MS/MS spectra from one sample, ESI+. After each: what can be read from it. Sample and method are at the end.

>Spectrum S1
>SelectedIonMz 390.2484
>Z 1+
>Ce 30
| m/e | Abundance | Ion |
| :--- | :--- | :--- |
| 57.071 | 1 |  |
| 60.082 | 10 |  |
| 74.097 | 100 |  |
| 85.102 | 6 | C6H13+ |
| 88.113 | 12 |  |
| 97.065 | 3 |  |
| 99.044 | 3 |  |
| 102.128 | 58 |  |
| 109.065 | 1 |  |
| 111.081 | 1 |  |
| 113.060 | 2 |  |
| 115.076 | 1 |  |
| 123.080 | 2 |  |
| 141.091 | 1 |  |
| 157.086 | 1 |  |
| 169.086 | 1 |  |
END
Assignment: Tentative composition C19H36NO7+. Eluted at 0.0 min.

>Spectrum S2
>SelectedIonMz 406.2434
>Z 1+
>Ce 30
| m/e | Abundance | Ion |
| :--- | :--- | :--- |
| 55.055 | 2 |  |
| 57.034 | 1 |  |
| 60.082 | 9 |  |
| 74.097 | 20 |  |
| 85.102 | 9 | C6H13+ |
| 88.113 | 19 |  |
| 97.065 | 4 | C6H9O+ |
| 99.044 | 4 |  |
| 101.060 | 2 |  |
| 102.128 | 100 |  |
| 109.065 | 2 |  |
| 113.060 | 2 |  |
| 115.076 | 2 |  |
| 123.081 | 2 |  |
| 169.086 | 2 |  |
END
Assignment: Tentative composition C19H36NO8+. Eluted at 0.0 min.

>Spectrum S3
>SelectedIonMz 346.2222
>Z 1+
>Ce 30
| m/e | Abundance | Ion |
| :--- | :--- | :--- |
| 60.082 | 14 |  |
| 71.050 | 1 |  |
| 74.097 | 100 |  |
| 85.102 | 5 | C6H13+ |
| 88.113 | 10 |  |
| 97.065 | 5 | C6H9O+ |
| 98.985 | 2 |  |
| 99.045 | 4 | C5H7O2+ |
| 101.060 | 3 |  |
| 102.128 | 58 |  |
| 111.081 | 2 |  |
| 113.060 | 5 | C6H9O2+ |
| 123.081 | 4 |  |
| 169.086 | 2 |  |
END
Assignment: Tentative composition C17H32NO6+. Eluted at 0.0 min.

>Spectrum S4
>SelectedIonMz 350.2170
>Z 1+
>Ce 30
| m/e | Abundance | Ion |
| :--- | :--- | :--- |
| 55.055 | 4 |  |
| 57.034 | 8 | C3H5O+ |
| 59.050 | 3 |  |
| 60.082 | 11 |  |
| 69.034 | 3 |  |
| 71.050 | 4 |  |
| 74.097 | 35 |  |
| 85.065 | 4 |  |
| 85.102 | 9 | C6H13+ |
| 88.113 | 15 |  |
| 97.065 | 10 | C6H9O+ |
| 99.045 | 11 | C5H7O2+ |
| 101.060 | 4 | C5H9O2+ |
| 102.128 | 100 |  |
| 111.081 | 9 | C7H11O+ |
| 113.060 | 6 | C6H9O2+ |
| 115.075 | 4 | C6H11O2+ |
| 123.081 | 3 |  |
END
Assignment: Composition C16H32NO7+; not identified further. Eluted at 0.0 min.

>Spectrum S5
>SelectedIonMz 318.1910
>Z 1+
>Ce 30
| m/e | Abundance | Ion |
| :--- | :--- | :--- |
| 59.050 | 4 | C3H7O+ |
| 60.082 | 11 |  |
| 69.071 | 5 | C5H9+ |
| 74.097 | 100 |  |
| 88.113 | 13 |  |
| 95.086 | 8 | C7H11+ |
| 97.065 | 35 | C6H9O+ |
| 99.045 | 41 | C5H7O2+ |
| 101.060 | 18 | C5H9O2+ |
| 102.128 | 37 |  |
| 109.065 | 4 | C7H9O+ |
| 109.101 | 4 |  |
| 113.060 | 11 | C6H9O2+ |
| 115.076 | 16 | C6H11O2+ |
| 123.081 | 10 | C8H11O+ |
| 137.096 | 6 | C9H13O+ |
| 157.086 | 8 | C8H13O3+ |
| 169.086 | 5 | C9H13O3+ |
END
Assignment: Composition C15H28NO6+; not identified further. Eluted at 0.0 min.

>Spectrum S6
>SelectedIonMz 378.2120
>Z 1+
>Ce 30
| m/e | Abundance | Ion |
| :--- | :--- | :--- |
| 55.055 | 5 | C4H7+ |
| 57.034 | 7 | C3H5O+ |
| 59.050 | 4 |  |
| 60.082 | 19 |  |
| 71.050 | 6 | C4H7O+ |
| 73.065 | 4 |  |
| 74.097 | 100 |  |
| 85.065 | 4 | C5H9O+ |
| 88.113 | 7 |  |
| 97.065 | 12 | C6H9O+ |
| 99.045 | 12 | C5H7O2+ |
| 101.060 | 4 | C5H9O2+ |
| 102.128 | 24 |  |
| 111.081 | 4 |  |
| 113.060 | 5 | C6H9O2+ |
| 115.076 | 4 |  |
| 123.081 | 4 |  |
| 141.091 | 4 | C8H13O2+ |
END
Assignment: Composition C17H32NO8+; not identified further. Eluted at 0.1 min.

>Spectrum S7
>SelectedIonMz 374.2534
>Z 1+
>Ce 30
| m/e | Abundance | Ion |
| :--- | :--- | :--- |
| 60.082 | 11 | C3H10N+ |
| 74.097 | 100 | C4H12N+ |
| 85.102 | 9 | C6H13+ |
| 88.113 | 20 | C5H14N+ |
| 97.065 | 3 |  |
| 99.045 | 4 |  |
| 101.060 | 2 |  |
| 102.128 | 99 | C6H16N+ |
| 113.060 | 2 |  |
| 123.081 | 2 |  |
END
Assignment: Tentative composition C19H36NO6+. Eluted at 0.1 min.

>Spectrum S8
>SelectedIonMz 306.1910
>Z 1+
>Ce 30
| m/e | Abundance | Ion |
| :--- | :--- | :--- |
| 57.034 | 9 | C3H5O+ |
| 59.050 | 13 | C3H7O+ |
| 60.082 | 42 |  |
| 69.071 | 17 | C5H9+ |
| 74.097 | 66 |  |
| 88.113 | 8 |  |
| 90.977 | 9 |  |
| 97.065 | 45 | C6H9O+ |
| 99.044 | 15 | C5H7O2+ |
| 101.060 | 23 | C5H9O2+ |
| 102.128 | 21 |  |
| 109.065 | 10 | C7H9O+ |
| 111.081 | 19 | C7H11O+ |
| 113.060 | 100 | C6H9O2+ |
| 115.076 | 22 | C6H11O2+ |
| 123.081 | 12 | C8H11O+ |
| 169.086 | 13 |  |
| 185.081 | 8 |  |
END
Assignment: Composition C14H28NO6+; not identified further. Eluted at 0.1 min.

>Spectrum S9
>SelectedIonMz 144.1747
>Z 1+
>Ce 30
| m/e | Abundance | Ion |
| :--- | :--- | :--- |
| 53.003 | 1 |  |
| 57.071 | 3 | C4H9+ |
| 58.066 | 1 | C3H8N+ |
| 60.082 | 20 | C3H10N+ |
| 72.081 | 4 | C4H10N+ |
| 74.097 | 1 |  |
| 81.071 | 1 |  |
| 85.102 | 15 | C6H13+ |
| 86.097 | 2 | C5H12N+ |
| 100.113 | 2 | C6H14N+ |
| 101.116 | 1 |  |
| 102.128 | 1 | C6H16N+ |
| 121.966 | 3 |  |
| 144.175 | 100 | C9H22N+ precursor |
END
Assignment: C9H22N+; most likely C9H21N as [M+H]+. No structure assigned. Class: Organonitrogen compounds. Eluted at 0.1 min.

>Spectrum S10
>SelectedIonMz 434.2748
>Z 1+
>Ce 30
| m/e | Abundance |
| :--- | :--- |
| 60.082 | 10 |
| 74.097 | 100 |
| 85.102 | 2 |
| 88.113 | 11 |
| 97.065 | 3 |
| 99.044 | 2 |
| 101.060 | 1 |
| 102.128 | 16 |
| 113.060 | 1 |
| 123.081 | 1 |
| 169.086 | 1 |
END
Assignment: Formula only (level 4): ion C21H40NO8+; adduct uncertain. Eluted at 0.1 min.

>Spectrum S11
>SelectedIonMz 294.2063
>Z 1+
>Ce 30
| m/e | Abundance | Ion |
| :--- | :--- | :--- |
| 57.071 | 18 | C4H9+ |
| 59.050 | 2 |  |
| 74.097 | 2 |  |
| 97.065 | 1 |  |
| 101.060 | 3 |  |
| 102.128 | 1 |  |
| 115.076 | 3 |  |
| 121.101 | 1 |  |
| 123.081 | 2 |  |
| 161.096 | 18 | C11H13O+ |
| 163.075 | 1 |  |
| 165.055 | 11 | C9H9O3+ |
| 175.112 | 5 | C12H15O+ |
| 179.106 | 2 |  |
| 193.123 | 2 |  |
| 203.107 | 31 |  |
| 221.117 | 100 | C13H17O3+ |
| 277.180 | 4 | C17H25O3+ |
END
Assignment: Composition C17H28NO3+; not identified further. Eluted at 0.1 min.

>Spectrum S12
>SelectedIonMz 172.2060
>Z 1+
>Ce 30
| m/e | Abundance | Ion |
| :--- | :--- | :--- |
| 57.071 | 1 | C4H9+ |
| 71.086 | 3 | C5H11+ |
| 72.081 | 1 | C4H10N+ |
| 85.102 | 6 | C6H13+ |
| 88.113 | 11 | C5H14N+ |
| 89.072 | 1 |  |
| 100.113 | 1 | C6H14N+ |
| 101.116 | 1 |  |
| 102.128 | 6 | C6H16N+ |
| 107.001 | 1 |  |
| 109.102 | 1 |  |
| 112.112 | 3 |  |
| 126.100 | 1 |  |
| 137.060 | 1 |  |
| 172.206 | 100 | C11H26N+ precursor |
END
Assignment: Composition C11H26N+; not identified further. Class: Organonitrogen compounds. Eluted at 0.1 min.

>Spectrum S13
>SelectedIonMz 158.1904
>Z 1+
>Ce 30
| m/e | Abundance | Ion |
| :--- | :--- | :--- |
| 57.071 | 3 | C4H9+ |
| 71.086 | 1 | C5H11+ |
| 72.045 | 1 |  |
| 72.081 | 1 | C4H10N+ |
| 74.097 | 15 | C4H12N+ |
| 85.102 | 10 | C6H13+ |
| 86.097 | 1 | C5H12N+ |
| 88.113 | 1 | C5H14N+ |
| 90.977 | 1 |  |
| 95.086 | 2 |  |
| 98.097 | 1 |  |
| 99.081 | 1 |  |
| 100.113 | 1 | C6H14N+ |
| 102.092 | 1 |  |
| 102.128 | 4 | C6H16N+ |
| 112.076 | 1 |  |
| 125.003 | 1 |  |
| 158.190 | 100 | C10H24N+ precursor |
END
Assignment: C10H24N+; most likely C10H23N as [M+H]+. No structure assigned. Class: Organonitrogen compounds. Eluted at 0.1 min.
Structure candidates for C10H23N [M+H]+, most likely first: N-butyl-3-methylpentan-2-amine, CCCCNC(C)C(C)CC (0.09); N-butan-2-yl-3-methylpentan-2-amine, CCC(C)NC(C)C(C)CC (0.08); not listed (0.83)

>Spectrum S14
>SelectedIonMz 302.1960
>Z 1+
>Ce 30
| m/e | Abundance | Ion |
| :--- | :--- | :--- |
| 60.082 | 29 |  |
| 74.097 | 100 |  |
| 85.102 | 5 | C6H13+ |
| 88.113 | 21 |  |
| 95.086 | 4 |  |
| 97.065 | 13 | C6H9O+ |
| 99.045 | 18 | C5H7O2+ |
| 101.060 | 7 | C5H9O2+ |
| 102.128 | 71 |  |
| 107.086 | 3 |  |
| 109.065 | 4 |  |
| 113.060 | 5 | C6H9O2+ |
| 115.076 | 5 | C6H11O2+ |
| 123.081 | 7 | C8H11O+ |
| 127.076 | 4 | C7H11O2+ |
| 137.096 | 4 |  |
| 169.086 | 4 | C9H13O3+ |
| 183.102 | 3 |  |
END
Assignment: Composition C15H28NO5+; not identified further. Eluted at 0.1 min.

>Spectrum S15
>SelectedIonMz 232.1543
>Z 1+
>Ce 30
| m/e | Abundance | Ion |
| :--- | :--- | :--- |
| 59.050 | 6 | C3H7O+ |
| 60.082 | 8 |  |
| 69.071 | 7 | C5H9+ |
| 95.086 | 18 | C7H11+ |
| 97.065 | 100 | C6H9O+ |
| 99.045 | 53 | C5H7O2+ |
| 101.060 | 14 | C5H9O2+ |
| 109.065 | 6 | C7H9O+ |
| 109.102 | 12 | C8H13+ |
| 111.081 | 5 | C7H11O+ |
| 115.076 | 13 | C6H11O2+ |
| 123.081 | 24 | C8H11O+ |
| 137.096 | 9 | C9H13O+ |
| 155.070 | 5 | C8H11O3+ |
| 157.086 | 13 | C8H13O3+ |
| 169.086 | 9 | C9H13O3+ |
| 179.107 | 9 | C11H15O2+ |
| 215.128 | 8 | C11H19O4+ |
END
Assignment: Composition C11H22NO4+; not identified further. Eluted at 0.1 min.

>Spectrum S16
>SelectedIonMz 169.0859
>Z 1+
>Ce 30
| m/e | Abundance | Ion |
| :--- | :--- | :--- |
| 69.034 | 3 |  |
| 71.086 | 2 |  |
| 72.081 | 5 |  |
| 79.055 | 3 |  |
| 81.070 | 25 | C6H9+ |
| 85.077 | 2 |  |
| 95.086 | 4 | C7H11+ |
| 98.097 | 2 |  |
| 99.081 | 4 |  |
| 109.065 | 100 | C7H9O+ |
| 111.044 | 29 | C6H7O2+ |
| 123.081 | 38 | C8H11O+ |
| 123.117 | 3 |  |
| 126.103 | 2 |  |
| 127.075 | 18 | C7H11O2+ |
| 141.091 | 5 | C8H13O2+ |
| 151.075 | 8 | C9H11O2+ |
| 169.086 | 32 | C9H13O3+ precursor |
END
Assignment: Composition C9H13O3+; not identified further. Eluted at 0.2 min.

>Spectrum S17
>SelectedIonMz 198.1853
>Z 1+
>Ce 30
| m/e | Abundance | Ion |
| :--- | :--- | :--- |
| 55.055 | 2 | C4H7+ |
| 58.066 | 5 | C3H8N+ |
| 69.071 | 3 | C5H9+ |
| 71.050 | 2 | C4H7O+ |
| 71.086 | 2 | C5H11+ |
| 72.081 | 13 | C4H10N+ |
| 81.070 | 2 | C6H9+ |
| 83.086 | 10 | C6H11+ |
| 85.102 | 2 | C6H13+ |
| 86.097 | 12 | C5H12N+ |
| 91.055 | 3 | C7H7+ |
| 97.102 | 3 | C7H13+ |
| 100.112 | 11 | C6H14N+ |
| 126.128 | 3 | C8H16N+ |
| 137.133 | 3 | C10H17+ |
| 140.143 | 5 | C9H18N+ |
| 180.175 | 3 | C12H22N+ |
| 198.185 | 100 | C12H24NO+ precursor |
END
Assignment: C12H24NO+; most likely C12H23NO as [M+H]+. No structure assigned. Eluted at 0.2 min.

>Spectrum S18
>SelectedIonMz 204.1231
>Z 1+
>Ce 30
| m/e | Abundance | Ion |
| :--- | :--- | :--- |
| 70.003 | 2 |  |
| 81.071 | 6 | C6H9+ |
| 95.086 | 1 |  |
| 99.081 | 4 | C6H11O+ |
| 101.060 | 2 |  |
| 109.065 | 86 | C7H9O+ |
| 111.044 | 7 | C6H7O2+ |
| 123.081 | 21 | C8H11O+ |
| 123.117 | 1 |  |
| 127.075 | 9 | C7H11O2+ |
| 129.055 | 1 |  |
| 141.091 | 22 | C8H13O2+ |
| 151.075 | 8 | C9H11O2+ |
| 162.100 | 2 |  |
| 169.086 | 100 | C9H13O3+ |
| 173.117 | 1 |  |
| 187.096 | 20 | C9H15O4+ |
END
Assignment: Composition C9H18NO4+; not identified further. Class: Lactones. Eluted at 0.2 min.

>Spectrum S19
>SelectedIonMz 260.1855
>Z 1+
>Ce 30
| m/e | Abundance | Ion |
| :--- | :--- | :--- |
| 60.082 | 23 |  |
| 74.097 | 100 |  |
| 95.086 | 13 | C7H11+ |
| 97.065 | 21 | C6H9O+ |
| 99.045 | 6 | C5H7O2+ |
| 109.065 | 14 | C7H9O+ |
| 109.101 | 15 | C8H13+ |
| 113.060 | 9 | C6H9O2+ |
| 123.081 | 16 | C8H11O+ |
| 137.096 | 15 | C9H13O+ |
| 165.091 | 14 | C10H13O2+ |
| 167.070 | 14 |  |
| 169.086 | 15 |  |
| 179.107 | 11 | C11H15O2+ |
| 183.102 | 12 | C10H15O3+ |
| 185.081 | 15 |  |
| 207.102 | 7 |  |
| 225.112 | 10 |  |
END
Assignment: Composition C13H26NO4+; not identified further. Eluted at 0.2 min.

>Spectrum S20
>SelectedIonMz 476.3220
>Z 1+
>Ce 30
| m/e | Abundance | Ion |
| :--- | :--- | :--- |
| 59.061 | 2 |  |
| 60.082 | 9 |  |
| 69.031 | 2 |  |
| 69.033 | 2 |  |
| 74.097 | 45 |  |
| 85.102 | 8 | C6H13+ |
| 88.113 | 14 |  |
| 97.065 | 5 | C6H9O+ |
| 99.045 | 4 |  |
| 102.128 | 100 |  |
| 111.081 | 2 |  |
| 113.060 | 2 |  |
| 115.076 | 1 |  |
| 123.081 | 2 |  |
| 169.086 | 2 |  |
END
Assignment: Formula only (level 4): ion C24H46NO8+; adduct uncertain. Eluted at 0.2 min.

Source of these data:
Organism or sample type: Homo sapiens
Mass spectrometer: Thermo Q Exactive Orbitrap
Study design: Untargeted lipidomics of MiaPaCa-2 pancreatic cancer cells compared between control and cystine limitation stress adapted (CLSA) cells. The study asks how chronic cystine limitation reprograms lipid metabolism.
Extract: methanol/MTBE/water lipid extraction (upper MTBE phase)
Material: pancreatic cancer cells
Strain: MiaPaCa-2
Run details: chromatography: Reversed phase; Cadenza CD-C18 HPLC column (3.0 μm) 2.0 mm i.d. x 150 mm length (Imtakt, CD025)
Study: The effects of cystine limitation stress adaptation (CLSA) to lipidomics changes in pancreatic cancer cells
